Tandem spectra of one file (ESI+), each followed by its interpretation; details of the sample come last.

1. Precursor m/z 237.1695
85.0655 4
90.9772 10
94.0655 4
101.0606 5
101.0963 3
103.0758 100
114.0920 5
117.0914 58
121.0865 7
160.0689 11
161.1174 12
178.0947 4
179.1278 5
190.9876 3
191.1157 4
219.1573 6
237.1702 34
C11H25O5+; most likely C11H24O5 as [M+H]+. No structure assigned. Likely class: Organooxygen compounds. Confidence 0.96. tR 3.9 min.
Peak formulas, by exact mass: 101.0606 C5H9O2+; 103.0758 C5H11O2+; 117.0914 C6H13O2+; 121.0865 C5H13O3+; 161.1174 C8H17O3+ (loss of C3H8O2); 179.1278 C8H19O4+ (loss of C3H6O); 237.1702 precursor
Possible structures for C11H24O5 [M+H]+ (probability): CC(O)COC(C)COC(C)COCCO 0.29; CC(CO)OCC(C)OCC(C)OCCO (in silico) 0.06; none of these 0.65

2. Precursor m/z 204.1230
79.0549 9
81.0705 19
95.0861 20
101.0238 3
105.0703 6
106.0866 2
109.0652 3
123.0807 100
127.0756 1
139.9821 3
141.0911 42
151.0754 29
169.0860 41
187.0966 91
The ion is C9H18NO4+. Confidence 1.00. tR 4.0 min.
Peak formulas, by exact mass: 79.0549 C6H7+; 81.0705 C6H9+; 95.0861 C7H11+; 105.0703 C8H9+ (loss of CH9NO4); 123.0807 C8H11O+ (loss of CH7NO3); 141.0911 C8H13O2+ (loss of CH5NO2); 151.0754 C9H11O2+ (loss of 2 H2O + NH3); 169.0860 C9H13O3+ (loss of H2O + NH3); 187.0966 C9H15O4+ (loss of NH3)

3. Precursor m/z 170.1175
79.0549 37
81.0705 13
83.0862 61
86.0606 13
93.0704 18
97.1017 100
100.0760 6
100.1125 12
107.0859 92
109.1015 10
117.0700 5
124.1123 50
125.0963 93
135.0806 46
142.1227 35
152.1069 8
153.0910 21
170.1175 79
The ion is C9H16NO2+. Confidence 1.00. tR 4.0 min.
Peak formulas, by exact mass: 79.0549 C6H7+ (loss of C3H9NO2); 81.0705 C6H9+ (loss of C3H7NO2); 83.0862 C6H11+ (loss of C3H5NO2); 86.0606 C4H8NO+ (loss of C5H8O); 93.0704 C7H9+ (loss of C2H7NO2); 97.1017 C7H13+ (loss of C2H3NO2); 100.0760 C5H10NO+ (loss of C4H6O); 100.1125 C6H14N+ (loss of C3H2O2); 107.0859 C8H11+ (loss of CH5NO2); 109.1015 C8H13+ (loss of CH3NO2); 117.0700 C9H9+ (loss of 2 H2O + NH3); 124.1123 C8H14N+ (loss of CH2O2); 125.0963 C8H13O+ (loss of CH3NO); 135.0806 C9H11O+ (loss of H2O + NH3); 142.1227 C8H16NO+ (loss of CO); 152.1069 C9H14NO+ (loss of H2O); 153.0910 C9H13O2+ (loss of NH3); 170.1175 precursor

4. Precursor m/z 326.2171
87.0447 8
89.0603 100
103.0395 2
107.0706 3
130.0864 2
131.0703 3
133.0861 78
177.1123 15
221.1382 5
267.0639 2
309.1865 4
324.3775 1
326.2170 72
C14H32NO7+; most likely C14H28O7 as [M+NH4]+. No structure assigned. Confidence 0.93. tR 4.1 min.
Peak formulas, by exact mass: 87.0447 C4H7O2+; 89.0603 C4H9O2+; 133.0861 C6H13O3+; 177.1123 C8H17O4+; 221.1382 C10H21O5+; 326.2170 precursor
Possible structures (probability): 21-Crown-7, C1COCCOCCOCCOCCOCCOCCO1 as [M+NH4]+ 0.45; C=COCCOCCOCCOCCOCCOCCO as [M+NH4]+ 0.12; 2-methyl-1,3,6,9,12,15,18-heptaoxacycloicosane, CC1OCCOCCOCCOCCOCCOCCO1 as [M+NH4]+ 0.07; NCCOCCOCCOCCOCCOCCOCCO as [M+H]+ 0.03; none of these 0.33

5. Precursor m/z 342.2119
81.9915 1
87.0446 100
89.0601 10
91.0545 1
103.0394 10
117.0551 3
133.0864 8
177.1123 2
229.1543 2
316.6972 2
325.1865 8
C14H32NO8+; most likely C14H28O8 as [M+NH4]+. No structure assigned. Confidence 0.98. tR 4.1 min.
Peak formulas, by exact mass: 87.0446 C4H7O2+; 89.0601 C4H9O2+; 103.0394 C4H7O3+; 133.0864 C6H13O3+; 325.1865 C14H29O8+ (loss of NH3)
Possible structures for C14H28O8 [M+NH4]+ (probability): COCCOCCOCCOCCOCCOCC(=O)OC 0.19; formylmethyl hexaethylene glycol, O=CCOCCOCCOCCOCCOCCOCCO 0.04; COC(=O)CCOCCOCCOCCOCCOCCO 0.04; none of these 0.73

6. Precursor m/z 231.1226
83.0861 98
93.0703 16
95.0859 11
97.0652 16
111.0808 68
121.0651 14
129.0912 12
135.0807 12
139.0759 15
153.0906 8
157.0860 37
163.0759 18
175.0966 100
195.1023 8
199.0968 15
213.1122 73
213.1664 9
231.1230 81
The ion is C11H19O5+. Confidence 0.99. tR 4.2 min.
Peak formulas, by exact mass: 83.0861 C6H11+; 93.0703 C7H9+; 95.0859 C7H11+; 97.0652 C6H9O+; 111.0808 C7H11O+; 121.0651 C8H9O+; 129.0912 C7H13O2+; 135.0807 C9H11O+ (loss of C2H8O4); 139.0759 C8H11O2+ (loss of C3H8O3); 153.0906 C9H13O2+ (loss of C2H6O3); 157.0860 C8H13O3+ (loss of C3H6O2); 163.0759 C10H11O2+ (loss of CH8O3); 175.0966 C8H15O4+ (loss of C3H4O); 195.1023 C11H15O3+ (loss of 2 H2O); 199.0968 C10H15O4+ (loss of CH4O); 213.1122 C11H17O4+ (loss of H2O); 231.1230 precursor
Possible structures for C11H18O5 [M+H]+ (probability): 8-(oxiran-2-ylmethoxy)-8-oxooctanoic acid, O=C(O)CCCCCCC(=O)OCC1CO1 0.24; O=C1CCCCCCC(=O)OC(CO)CO1 (in silico) 0.03; none of these 0.73

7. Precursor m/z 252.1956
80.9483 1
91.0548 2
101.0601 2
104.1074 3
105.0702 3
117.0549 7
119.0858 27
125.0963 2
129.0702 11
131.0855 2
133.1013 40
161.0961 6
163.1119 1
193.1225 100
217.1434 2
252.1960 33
The ion is C15H26NO2+. Confidence 1.00. tR 4.2 min.
Peak formulas, by exact mass: 119.0858 C9H11+; 129.0702 C10H9+; 133.1013 C10H13+; 193.1225 C12H17O2+ (loss of C3H9N); 252.1960 precursor

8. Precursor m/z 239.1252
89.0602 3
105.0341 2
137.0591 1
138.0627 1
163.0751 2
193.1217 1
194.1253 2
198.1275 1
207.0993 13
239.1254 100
The ion is C11H20NaO4+. Confidence 0.91. tR 4.2 min.
Peak formulas, by exact mass: 89.0602 C4H9O2+; 105.0341 C7H5O+; 137.0591 C8H9O2+; 207.0993 C10H16NaO3+ (loss of CH4O); 239.1254 precursor

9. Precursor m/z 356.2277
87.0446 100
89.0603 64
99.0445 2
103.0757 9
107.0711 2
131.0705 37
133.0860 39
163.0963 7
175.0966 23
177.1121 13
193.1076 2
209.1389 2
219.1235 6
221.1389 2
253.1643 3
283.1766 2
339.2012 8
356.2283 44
C15H34NO8+; most likely C15H30O8 as [M+NH4]+. No structure assigned. Confidence 0.92. tR 4.3 min.
Peak formulas, by exact mass: 87.0446 C4H7O2+; 89.0603 C4H9O2+; 103.0757 C5H11O2+; 131.0705 C6H11O3+; 133.0860 C6H13O3+; 163.0963 C7H15O4+; 175.0966 C8H15O4+; 177.1121 C8H17O4+; 339.2012 C15H31O8+ (loss of NH3); 356.2283 precursor
Possible structures for C15H30O8 [M+NH4]+ (probability): COCCOCCOCCOCCOCCOCCC(=O)OC 0.40; COCCOCCOCCOCCOCCOCCOCC=O 0.04; none of these 0.56

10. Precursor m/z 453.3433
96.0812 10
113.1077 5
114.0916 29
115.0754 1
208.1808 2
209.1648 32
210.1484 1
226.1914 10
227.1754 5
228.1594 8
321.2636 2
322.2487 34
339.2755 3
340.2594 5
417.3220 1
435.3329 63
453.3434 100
The ion is C24H45N4O4+. Likely class: Lactams. Confidence 0.99. tR 4.4 min.
Peak formulas, by exact mass: 96.0812 C6H10N+; 113.1077 C6H13N2+; 114.0916 C6H12NO+; 209.1648 C12H21N2O+; 226.1914 C12H24N3O+; 227.1754 C12H23N2O2+; 228.1594 C12H22NO3+; 322.2487 C18H32N3O2+; 339.2755 C18H35N4O2+; 340.2594 C18H34N3O3+; 435.3329 C24H43N4O3+ (loss of H2O); 453.3434 precursor

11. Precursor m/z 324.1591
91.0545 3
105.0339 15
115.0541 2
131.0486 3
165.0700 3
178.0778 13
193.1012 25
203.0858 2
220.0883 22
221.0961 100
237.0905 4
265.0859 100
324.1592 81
The ion is C20H22NO3+. Confidence 1.00. tR 4.4 min.
Peak formulas, by exact mass: 105.0339 C7H5O+; 178.0778 C14H10+•; 193.1012 C15H13+; 220.0883 C16H12O+•; 221.0961 C16H13O+; 265.0859 C17H13O3+ (loss of C3H9N); 324.1592 precursor

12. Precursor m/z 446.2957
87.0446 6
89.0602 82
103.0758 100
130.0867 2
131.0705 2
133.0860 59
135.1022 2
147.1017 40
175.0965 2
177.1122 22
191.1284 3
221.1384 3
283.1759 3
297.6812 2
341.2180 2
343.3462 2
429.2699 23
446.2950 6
C19H44NO10+; most likely C19H40O10 as [M+NH4]+. No structure assigned. Confidence 0.98. tR 4.5 min.
Peak formulas, by exact mass: 87.0446 C4H7O2+; 89.0602 C4H9O2+; 103.0758 C5H11O2+; 133.0860 C6H13O3+; 147.1017 C7H15O3+; 177.1122 C8H17O4+; 429.2699 C19H41O10+ (loss of NH3); 446.2950 precursor
Possible structures for C19H40O10 [M+NH4]+ (probability): nonaethylene glycol monomethyl ether, COCCOCCOCCOCCOCCOCCOCCOCCOCCO 0.50; none of these 0.50

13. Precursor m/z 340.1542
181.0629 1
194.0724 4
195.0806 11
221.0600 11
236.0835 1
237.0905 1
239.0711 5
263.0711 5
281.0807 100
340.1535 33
The ion is C20H22NO4+. Confidence 0.99. tR 4.5 min.
Peak formulas, by exact mass: 195.0806 C14H11O+; 221.0600 C15H9O2+; 239.0711 C15H11O3+; 263.0711 C17H11O3+ (loss of C3H11NO); 281.0807 C17H13O4+ (loss of C3H9N); 340.1535 precursor

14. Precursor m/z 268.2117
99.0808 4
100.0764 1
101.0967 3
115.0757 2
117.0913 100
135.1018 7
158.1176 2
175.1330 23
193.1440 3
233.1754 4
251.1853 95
C12H30NO5+; most likely C12H26O5 as [M+NH4]+. No structure assigned. Likely class: Organooxygen compounds. Confidence 0.99. tR 4.6 min.
Peak formulas, by exact mass: 99.0808 C6H11O+; 117.0913 C6H13O2+; 135.1018 C6H15O3+; 175.1330 C9H19O3+ (loss of C3H11NO2); 233.1754 C12H25O4+ (loss of H2O + NH3); 251.1853 C12H27O5+ (loss of NH3)
Possible structures for C12H26O5 [M+NH4]+ (probability): 3-[3-[3-(3-hydroxypropoxy)propoxy]propoxy]propan-1-ol, OCCCOCCCOCCCOCCCO 0.22; CC(O)COCC(C)OC(C)COCC(C)O 0.10; CC(O)COC(C)COCC(C)OCC(C)O 0.03; none of these 0.65

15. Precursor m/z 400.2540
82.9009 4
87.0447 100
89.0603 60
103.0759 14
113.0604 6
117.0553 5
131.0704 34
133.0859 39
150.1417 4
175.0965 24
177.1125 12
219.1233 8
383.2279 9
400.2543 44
C17H38NO9+; most likely C17H34O9 as [M+NH4]+. No structure assigned. Confidence 0.99. tR 4.6 min.
Peak formulas, by exact mass: 87.0447 C4H7O2+; 89.0603 C4H9O2+; 103.0759 C5H11O2+; 113.0604 C6H9O2+; 117.0553 C5H9O3+; 131.0704 C6H11O3+; 133.0859 C6H13O3+; 175.0965 C8H15O4+; 177.1125 C8H17O4+; 219.1233 C10H19O5+; 383.2279 C17H35O9+ (loss of NH3); 400.2543 precursor
Possible structures for C17H34O9 [M+NH4]+ (probability): COCCOCCOCCOCCOCCOCCOCCC(=O)OC 0.30; none of these 0.70

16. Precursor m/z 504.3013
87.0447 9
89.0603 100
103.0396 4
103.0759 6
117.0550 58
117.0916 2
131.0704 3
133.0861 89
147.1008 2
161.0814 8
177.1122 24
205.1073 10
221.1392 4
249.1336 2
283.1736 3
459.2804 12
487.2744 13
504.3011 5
C21H46NO12+; most likely C21H42O12 as [M+NH4]+. No structure assigned. Confidence 0.98. tR 4.7 min.
Peak formulas, by exact mass: 87.0447 C4H7O2+; 89.0603 C4H9O2+; 103.0396 C4H7O3+; 103.0759 C5H11O2+; 117.0550 C5H9O3+; 133.0861 C6H13O3+; 161.0814 C7H13O4+; 177.1122 C8H17O4+; 205.1073 C9H17O5+; 459.2804 C20H43O11+ (loss of CH3NO); 487.2744 C21H43O12+ (loss of NH3); 504.3011 precursor
Possible structures for C21H42O12 [M+NH4]+ (probability): O=C(O)CCOCCOCCOCCOCCOCCOCCOCCOCCOCCO 0.15; COC(=O)COCCOCCOCCOCCOCCOCCOCCOCCOCCO 0.07; none of these 0.78

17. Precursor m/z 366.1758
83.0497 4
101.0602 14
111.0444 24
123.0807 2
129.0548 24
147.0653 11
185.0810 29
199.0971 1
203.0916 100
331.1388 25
The ion is C15H28NO9+. Confidence 1.00. tR 4.7 min.
Peak formulas, by exact mass: 83.0497 C5H7O+; 101.0602 C5H9O2+; 111.0444 C6H7O2+; 129.0548 C6H9O3+; 147.0653 C6H11O4+; 185.0810 C9H13O4+; 203.0916 C9H15O5+; 331.1388 C15H23O8+ (loss of H2O + NH3)

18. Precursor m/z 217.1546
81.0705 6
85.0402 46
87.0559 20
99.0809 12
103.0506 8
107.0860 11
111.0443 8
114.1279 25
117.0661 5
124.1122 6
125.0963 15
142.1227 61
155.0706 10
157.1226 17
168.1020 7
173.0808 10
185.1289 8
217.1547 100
Best ion formula, uncertain: C10H21N2O3+. Confidence 0.81. tR 4.8 min.
Peak formulas, by exact mass: 81.0705 C6H9+; 85.0402 C3H5N2O+; 87.0559 C3H7N2O+; 99.0809 C6H11O+; 103.0506 C3H7N2O2+; 107.0860 C8H11+; 111.0443 C6H7O2+; 114.1279 C7H16N+; 117.0661 C4H9N2O2+; 124.1122 C8H14N+ (loss of C2H7NO3); 125.0963 C8H13O+ (loss of C2H8N2O2); 142.1227 C8H16NO+ (loss of C2H5NO2); 157.1226 C9H17O2+ (loss of CH4N2O); 168.1020 C9H14NO2+ (loss of CH7NO); 185.1289 C9H17N2O2+ (loss of CH4O); 217.1547 precursor

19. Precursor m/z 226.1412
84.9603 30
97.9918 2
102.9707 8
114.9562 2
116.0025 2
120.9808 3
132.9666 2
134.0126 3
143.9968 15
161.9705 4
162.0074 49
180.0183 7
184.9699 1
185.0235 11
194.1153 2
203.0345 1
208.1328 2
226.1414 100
Not annotated. tR 4.8 min.

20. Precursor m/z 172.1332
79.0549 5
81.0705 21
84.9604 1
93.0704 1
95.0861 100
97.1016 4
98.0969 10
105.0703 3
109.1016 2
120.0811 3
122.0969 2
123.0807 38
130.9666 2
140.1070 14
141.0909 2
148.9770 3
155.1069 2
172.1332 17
The ion is C9H18NO2+. Confidence 0.97. tR 4.8 min.
Peak formulas, by exact mass: 79.0549 C6H7+ (loss of C3H11NO2); 81.0705 C6H9+ (loss of C3H9NO2); 95.0861 C7H11+ (loss of C2H7NO2); 97.1016 C7H13+ (loss of C2H5NO2); 98.0969 C6H12N+ (loss of C3H6O2); 123.0807 C8H11O+ (loss of CH7NO); 140.1070 C8H14NO+ (loss of CH4O); 172.1332 precursor

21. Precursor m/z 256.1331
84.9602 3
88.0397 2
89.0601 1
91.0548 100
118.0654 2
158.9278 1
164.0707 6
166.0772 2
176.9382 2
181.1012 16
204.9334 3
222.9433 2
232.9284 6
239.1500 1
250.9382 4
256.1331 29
The ion is C16H18NO2+. Likely class: Carboxylic acids and derivatives. Confidence 1.00. tR 4.8 min.
Peak formulas, by exact mass: 91.0548 C7H7+; 164.0707 C9H10NO2+ (loss of C7H8); 181.1012 C14H13+ (loss of C2H5NO2); 256.1331 precursor

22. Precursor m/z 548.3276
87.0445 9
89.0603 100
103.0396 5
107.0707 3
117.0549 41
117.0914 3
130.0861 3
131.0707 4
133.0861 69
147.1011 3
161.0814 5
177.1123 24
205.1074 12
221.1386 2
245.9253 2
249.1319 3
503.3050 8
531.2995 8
C23H50NO13+; most likely C23H46O13 as [M+NH4]+. No structure assigned. Confidence 0.98. tR 4.9 min.
Peak formulas, by exact mass: 87.0445 C4H7O2+; 89.0603 C4H9O2+; 103.0396 C4H7O3+; 117.0549 C5H9O3+; 131.0707 C6H11O3+; 133.0861 C6H13O3+; 161.0814 C7H13O4+; 177.1123 C8H17O4+; 205.1074 C9H17O5+
Possible structures for C23H46O13 [M+NH4]+ (probability): O=C(O)CCOCCOCCOCCOCCOCCOCCOCCOCCOCCOCCO 0.20; COC(=O)COCCOCCOCCOCCOCCOCCOCCOCCOCCOCCO 0.12; O=COCCOCCOCCOCCOCCOCCOCCOCCOCCOCCOCCO (in silico) 0.11; none of these 0.57

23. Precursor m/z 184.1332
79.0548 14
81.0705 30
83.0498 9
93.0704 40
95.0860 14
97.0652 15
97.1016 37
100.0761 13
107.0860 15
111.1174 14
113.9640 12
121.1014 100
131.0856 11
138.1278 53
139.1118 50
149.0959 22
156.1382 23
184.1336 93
Level 3: related to the [M+H-H2O]+ ion of Sebacic acid, O=C(O)CCCCCCCCC(=O)O, with +HN -O (-0.9840 Da). Ion formula C10H18NO2+. Treat the relationship as a lead only. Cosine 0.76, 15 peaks. tR 4.9 min.
Peak formulas, by exact mass: 79.0548 C6H7+; 81.0705 C6H9+; 83.0498 C5H7O+; 93.0704 C7H9+ (loss of C3H9NO2); 95.0860 C7H11+ (loss of C3H7NO2); 97.0652 C6H9O+ (loss of C4H9NO); 97.1016 C7H13+ (loss of C3H5NO2); 107.0860 C8H11+ (loss of C2H7NO2); 111.1174 C8H15+ (loss of C2H3NO2); 121.1014 C9H13+ (loss of CH5NO2); 131.0856 C10H11+ (loss of 2 H2O + NH3); 138.1278 C9H16N+ (loss of CH2O2); 139.1118 C9H15O+ (loss of CH3NO); 149.0959 C10H13O+ (loss of H2O + NH3); 156.1382 C9H18NO+ (loss of CO); 184.1336 precursor

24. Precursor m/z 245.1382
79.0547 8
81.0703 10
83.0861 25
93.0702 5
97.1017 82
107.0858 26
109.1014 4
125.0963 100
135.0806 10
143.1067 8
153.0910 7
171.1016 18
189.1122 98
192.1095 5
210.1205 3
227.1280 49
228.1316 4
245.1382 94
The ion is C12H21O5+. Confidence 0.98. tR 5.0 min.
Peak formulas, by exact mass: 79.0547 C6H7+; 81.0703 C6H9+; 83.0861 C6H11+; 93.0702 C7H9+; 97.1017 C7H13+; 107.0858 C8H11+; 125.0963 C8H13O+; 135.0806 C9H11O+; 143.1067 C8H15O2+; 153.0910 C9H13O2+ (loss of C3H8O3); 171.1016 C9H15O3+ (loss of C3H6O2); 189.1122 C9H17O4+ (loss of C3H4O); 227.1280 C12H19O4+ (loss of H2O); 245.1382 precursor

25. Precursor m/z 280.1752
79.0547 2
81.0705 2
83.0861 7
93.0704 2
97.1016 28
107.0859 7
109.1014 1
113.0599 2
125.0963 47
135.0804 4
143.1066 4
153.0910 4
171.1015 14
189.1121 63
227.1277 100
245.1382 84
C12H26NO6+; most likely C12H22O6 as [M+NH4]+. No structure assigned. Confidence 0.99. tR 5.0 min.
Peak formulas, by exact mass: 83.0861 C6H11+; 97.1016 C7H13+; 107.0859 C8H11+; 125.0963 C8H13O+; 135.0804 C9H11O+; 153.0910 C9H13O2+; 171.1015 C9H15O3+; 189.1121 C9H17O4+ (loss of C3H9NO2); 227.1277 C12H19O4+ (loss of 2 H2O + NH3); 245.1382 C12H21O5+ (loss of H2O + NH3)

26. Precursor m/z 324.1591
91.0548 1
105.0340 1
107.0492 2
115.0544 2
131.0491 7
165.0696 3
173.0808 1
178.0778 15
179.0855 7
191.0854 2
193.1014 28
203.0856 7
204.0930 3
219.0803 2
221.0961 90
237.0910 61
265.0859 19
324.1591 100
The ion is C20H22NO3+. Confidence 1.00. tR 5.0 min.
Peak formulas, by exact mass: 131.0491 C9H7O+; 178.0778 C14H10+•; 179.0855 C14H11+; 193.1014 C15H13+; 203.0856 C16H11+; 221.0961 C16H13O+; 237.0910 C16H13O2+ (loss of C4H9NO); 265.0859 C17H13O3+ (loss of C3H9N); 324.1591 precursor

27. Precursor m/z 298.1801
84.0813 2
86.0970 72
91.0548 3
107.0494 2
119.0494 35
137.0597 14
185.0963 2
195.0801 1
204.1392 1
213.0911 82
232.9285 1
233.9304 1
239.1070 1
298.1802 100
C19H24NO2+; most likely C19H23NO2 as [M+H]+. No structure assigned. Confidence 0.71. tR 5.2 min.
Peak formulas, by exact mass: 86.0970 C5H12N+; 91.0548 C7H7+; 119.0494 C8H7O+; 137.0597 C8H9O2+; 213.0911 C14H13O2+ (loss of C5H11N); 298.1802 precursor

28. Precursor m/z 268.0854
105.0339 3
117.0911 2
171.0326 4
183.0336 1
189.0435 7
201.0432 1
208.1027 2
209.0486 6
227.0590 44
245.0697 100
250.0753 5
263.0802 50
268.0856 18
Not annotated. tR 5.3 min.

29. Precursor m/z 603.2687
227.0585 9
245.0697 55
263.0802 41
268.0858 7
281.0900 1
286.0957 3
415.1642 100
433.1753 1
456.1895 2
Unknown. tR 5.3 min.

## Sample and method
MS platform: Q Exactive
Method: acidic mobile phase
Run type: blank
Study: 2D-DOM I
